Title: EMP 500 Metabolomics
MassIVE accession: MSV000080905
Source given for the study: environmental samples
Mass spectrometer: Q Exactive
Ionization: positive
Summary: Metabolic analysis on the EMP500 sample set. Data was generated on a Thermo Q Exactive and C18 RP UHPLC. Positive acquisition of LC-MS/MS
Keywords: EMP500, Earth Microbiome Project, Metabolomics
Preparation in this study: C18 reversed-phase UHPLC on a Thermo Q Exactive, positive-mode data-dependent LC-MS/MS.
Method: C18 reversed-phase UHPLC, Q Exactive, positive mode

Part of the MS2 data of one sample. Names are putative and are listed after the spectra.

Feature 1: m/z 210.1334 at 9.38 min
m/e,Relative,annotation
59.050,0.06,C3H7O+
80.948,0.29,
84.960,0.32,
87.044,1.00,C4H7O2+
89.060,0.08,C4H9O2+
107.070,0.08,C4H11O3+
131.071,0.08,C6H11O3+ loss of C2H9NO2
149.060,0.06,
150.066,0.06,
151.039,0.06,
175.097,0.38,C8H15O4+ loss of H2O + NH3
182.996,0.07,
186.965,0.18,
192.102,0.07,
Feature 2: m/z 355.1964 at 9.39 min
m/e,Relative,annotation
73.029,0.84,C3H5O2+
82.095,0.02,
89.060,1.00,C4H9O2+
133.086,0.55,C6H13O3+
177.112,0.11,C8H17O4+
283.175,0.05,C12H27O7+ loss of C3H4O2
Feature 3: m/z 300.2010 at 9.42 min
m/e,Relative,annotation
87.044,0.03,
89.060,1.00,C4H9O2+
133.086,0.48,C6H13O3+
177.112,0.18,
283.174,0.37,C12H27O7+ loss of NH3
284.179,0.03,
Feature 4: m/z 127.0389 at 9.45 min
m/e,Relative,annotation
56.965,0.03,
69.034,0.03,
81.034,0.35,C5H5O+ loss of CH2O2
84.960,0.28,
102.970,0.07,
109.028,1.00,C6H5O2+ loss of H2O
110.032,0.04,
120.981,0.03,
127.039,0.13,precursor
Feature 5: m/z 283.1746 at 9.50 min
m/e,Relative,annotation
73.029,0.09,
87.044,0.08,C4H7O2+
89.060,1.00,C4H9O2+
90.063,0.03,
107.071,0.03,
133.086,0.49,C6H13O3+
177.112,0.10,C8H17O4+
239.149,0.13,C10H23O6+ loss of C2H4O
283.175,0.05,precursor
Feature 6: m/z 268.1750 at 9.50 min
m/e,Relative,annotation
73.029,1.00,C3H5O2+
74.032,0.03,
80.948,0.05,
83.049,0.03,
89.060,0.71,C4H9O2+
90.063,0.03,
117.055,0.03,
133.086,0.31,C6H13O3+
177.112,0.04,
195.123,0.10,C8H19O5+ loss of C3H7NO
221.907,0.03,
223.117,0.03,
239.150,0.05,C10H23O6+ loss of CH3N
244.889,0.04,

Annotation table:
1 (210.1334): Ion C8H20NO5+, likely [M+NH4]+ of C8H16O5; structure open.
Structure candidates for C8H16O5 [M+NH4]+, most likely first: 2-[2-[2-(2-hydroxyethoxy)ethoxy]ethoxy]acetaldehyde, O=CCOCCOCCOCCO 0.11; 2-(2-hydroxyethoxy)ethyl 4-hydroxybutanoate, O=C(CCCO)OCCOCCO 0.11; something else 0.78
2 (355.1964): Ion formula C15H31O9+; adduct and structure open. Another ion of the same compound would help confirm this.
3 (300.2010): C12H26O7, seen as [M+NH4]+; assigned to Hexaethylene glycol, OCCOCCOCCOCCOCCOCCO.
Structure candidates for C12H26O7 [M+NH4]+, most likely first: Hexaethylene glycol, OCCOCCOCCOCCOCCOCCO 0.94; something else 0.06
4 (127.0389): Ion formula C6H7O3+; adduct and structure open.
5 (283.1746): Neutral formula C12H26O7 ([M+H]+); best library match Hexaethylene glycol, SMILES OCCOCCOCCOCCOCCOCCO.
6 (268.1750): Ion C11H26NO6+, likely [M+NH4]+ of C11H22O6; structure open.
Structure candidates for C11H22O6 [M+NH4]+, most likely first: CCOCCOCCOCCOCCOC=O (in silico) 0.10; 3-[2-[2-[2-(2-hydroxyethoxy)ethoxy]ethoxy]ethoxy]propanal, O=CCCOCCOCCOCCOCCO 0.09; 2-[2-[2-[2-(oxiran-2-ylmethoxy)ethoxy]ethoxy]ethoxy]ethanol, OCCOCCOCCOCCOCC1CO1 0.04; something else 0.77
